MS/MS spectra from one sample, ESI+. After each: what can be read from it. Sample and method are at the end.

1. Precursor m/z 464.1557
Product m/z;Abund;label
284.091;100;C16H14NO4+
302.102;86;C16H16NO5+
254.081;23;C15H12NO3+
Ion formula probably C22H26NO10+. Confidence 0.57. Retention 5.5 min.

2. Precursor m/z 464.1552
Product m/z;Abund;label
274.107;100;C15H16NO4+
302.102;77;C16H16NO5+
464.153;70;C22H26NO10+ (precursor)
284.091;18;C16H14NO4+
302.137;9;
246.040;9;C12H8NO5+
232.059;6;
85.029;5;C4H5O2+
Ion formula probably C22H26NO10+. Confidence 0.68. Retention 5.3 min.

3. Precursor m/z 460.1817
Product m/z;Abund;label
195.102;100;C11H15O3+
127.039;47;C6H7O3+
85.029;31;C4H5O2+
145.049;25;C6H9O4+
316.154;23;C18H22NO4+
105.018;21;C3H5O4+
109.029;16;C6H5O2+
231.049;14;C9H11O7+
159.029;14;C6H7O5+
97.029;10;C5H5O2+
163.075;9;C10H11O2+
108.045;6;
87.008;6;C3H3O3+
99.044;5;C5H7O2+
248.076;5;C9H14NO7+
81.034;5;C5H5O+
126.055;4;
69.034;4;
147.029;3;
Composition C20H30NO11+; not identified further. Confidence 1.00. Retention 5.4 min.

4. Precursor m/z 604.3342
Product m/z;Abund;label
394.172;100;C16H28NO10+
604.333;91;C29H50NO12+ (precursor)
376.161;32;C16H26NO9+
250.130;30;C10H20NO6+
232.119;18;C10H18NO5+
136.062;17;
241.106;11;C12H17O5+
97.065;11;C6H9O+
259.117;7;C12H19O6+
412.181;6;C16H30NO11+
292.139;5;C12H22NO7+
127.039;5;C6H7O3+
109.101;4;C8H13+
175.148;4;C13H19+
135.117;4;C10H15+
133.101;4;C10H13+
352.162;3;
340.115;3;
Composition C29H50NO12+; not identified further. Another ion of the same compound would help confirm this. Confidence 0.96. Retention 5.4 min.

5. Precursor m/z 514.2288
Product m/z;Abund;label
316.154;100;C18H22NO4+
334.164;87;C18H24NO5+
352.175;49;C18H26NO6+
496.218;4;
262.108;4;
Composition C24H36NO11+; not identified further. Confidence 0.99. Retention 5.3 min.

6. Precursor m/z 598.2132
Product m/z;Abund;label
332.149;100;C18H22NO5+
318.133;32;C17H20NO5+
350.160;27;C18H24NO6+
536.214;23;C26H34NO11+
304.154;19;C17H22NO4+
580.205;17;C27H34NO13+
290.138;7;C16H20NO4+
288.122;5;C16H18NO4+
314.139;4;
262.108;4;
566.184;4;
598.213;3;C27H36NO14+ (precursor)
Ion formula probably C27H36NO14+. Confidence 0.58. Retention 5.5 min.

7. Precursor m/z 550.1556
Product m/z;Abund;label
302.102;100;C16H16NO5+
274.107;69;C15H16NO4+
550.151;17;C25H28NO13+ (precursor)
246.039;13;C12H8NO5+
232.060;10;C12H10NO4+
284.092;7;C16H14NO4+
370.126;7;
506.165;3;
464.155;3;
Ion formula probably C25H28NO13+. Confidence 0.65. Retention 5.3 min.

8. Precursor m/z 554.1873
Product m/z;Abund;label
288.123;100;C16H18NO4+
306.133;17;C16H20NO5+
536.176;13;C25H30NO12+
234.076;5;C12H12NO4+
554.185;4;C25H32NO13+ (precursor)
Composition C25H32NO13+; not identified further. Confidence 1.00. Retention 5.4 min.

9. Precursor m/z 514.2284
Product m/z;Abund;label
334.164;100;C18H24NO5+
352.175;67;C18H26NO6+
316.154;20;C18H22NO4+
262.107;8;C14H16NO4+
496.217;7;C24H34NO10+
Composition C24H36NO11+; not identified further. Confidence 0.99. Retention 5.3 min.

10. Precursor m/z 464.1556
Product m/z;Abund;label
284.092;100;C16H14NO4+
302.102;86;C16H16NO5+
254.081;21;C15H12NO3+
302.137;8;
Ion formula probably C22H26NO10+. Confidence 0.57. Retention 5.5 min.

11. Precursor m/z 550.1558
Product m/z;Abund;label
302.102;100;C16H16NO5+
274.107;71;C15H16NO4+
550.153;40;C25H28NO13+ (precursor)
246.039;15;C12H8NO5+
284.091;4;C16H14NO4+
506.164;3;
127.039;3;
464.156;3;
Ion formula probably C25H28NO13+. Confidence 0.65. Retention 5.3 min.

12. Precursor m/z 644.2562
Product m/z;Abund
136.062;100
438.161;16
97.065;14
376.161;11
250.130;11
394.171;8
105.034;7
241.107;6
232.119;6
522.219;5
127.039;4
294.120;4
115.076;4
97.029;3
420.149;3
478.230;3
No confident match or formula. Retention 5.5 min.

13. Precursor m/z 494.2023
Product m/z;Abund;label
332.149;100;C18H22NO5+
350.159;40;C18H24NO6+
304.154;24;C17H22NO4+
263.115;11;C14H17NO4+•
349.152;4;
458.180;3;
109.029;3;
Composition C24H32NO10+; not identified further. Confidence 0.97. Retention 5.5 min.

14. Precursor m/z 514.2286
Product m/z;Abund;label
316.154;100;C18H22NO4+
334.164;81;C18H24NO5+
352.175;49;C18H26NO6+
262.107;4;
Composition C24H36NO11+; not identified further. Confidence 0.99. Retention 5.3 min.

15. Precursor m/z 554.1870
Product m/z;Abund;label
306.133;100;C16H20NO5+
232.060;21;C12H10NO4+
288.123;18;C16H18NO4+
260.128;15;C15H18NO3+
422.181;8;C21H28NO8+
Composition C25H32NO13+; not identified further. Confidence 0.98. Retention 5.5 min.

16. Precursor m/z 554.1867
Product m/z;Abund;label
288.123;100;C16H18NO4+
306.133;57;C16H20NO5+
232.060;25;C12H10NO4+
536.176;10;C25H30NO12+
Composition C25H32NO13+; not identified further. Confidence 1.00. Retention 5.3 min.

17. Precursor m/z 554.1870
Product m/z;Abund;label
306.133;100;C16H20NO5+
288.123;27;C16H18NO4+
232.060;20;C12H10NO4+
Composition C25H32NO13+; not identified further. Confidence 0.98. Retention 5.4 min.

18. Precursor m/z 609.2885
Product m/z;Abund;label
609.287;100;C29H46NaO12+ (precursor)
289.053;85;C9H14NaO9+
591.276;44;C29H44NaO11+
343.223;34;C20H32NaO3+
301.070;33;
565.297;26;C28H46NaO10+
287.037;17;C9H12NaO9+
345.241;16;
547.286;11;C28H44NaO9+
523.287;8;C26H44NaO9+
573.265;8;
361.235;7;C20H34NaO4+
245.062;6;C8H14NaO7+
316.153;6;
243.047;5;C8H12NaO7+
463.126;4;
325.213;4;C20H30NaO2+
565.215;3;
152.056;3;
336.179;3;
334.163;3;
C29H46NaO12+; most likely C29H46O12 as [M+Na]+. No structure assigned. Class: Prenol lipids. Confidence 0.96. Retention 5.4 min.

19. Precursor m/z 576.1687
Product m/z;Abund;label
576.167;100;C25H31NNaO13+ (precursor)
532.178;87;C24H31NNaO11+
490.169;18;C22H29NNaO10+
328.112;16;
335.262;4;
370.123;4;
532.096;3;
85.065;3;
227.874;3;
82.909;3;
147.921;3;
C25H31NNaO13+; most likely C25H31NO13 as [M+Na]+. No structure assigned. Confidence 0.93. Retention 5.5 min.

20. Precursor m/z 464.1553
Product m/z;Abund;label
274.107;100;C15H16NO4+
302.102;74;C16H16NO5+
464.155;61;C22H26NO10+ (precursor)
284.091;19;C16H14NO4+
246.039;9;C12H8NO5+
232.060;6;C12H10NO4+
85.029;3;
254.081;3;
Ion formula probably C22H26NO10+. Confidence 0.68. Retention 5.3 min.

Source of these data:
Source: Ptelea trifoliata
Instrument: Orbitrap Fusion
Sample: material: leaf; setting: botanical garden, adult live plants
Study: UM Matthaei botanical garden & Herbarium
Tags: Plant peptides
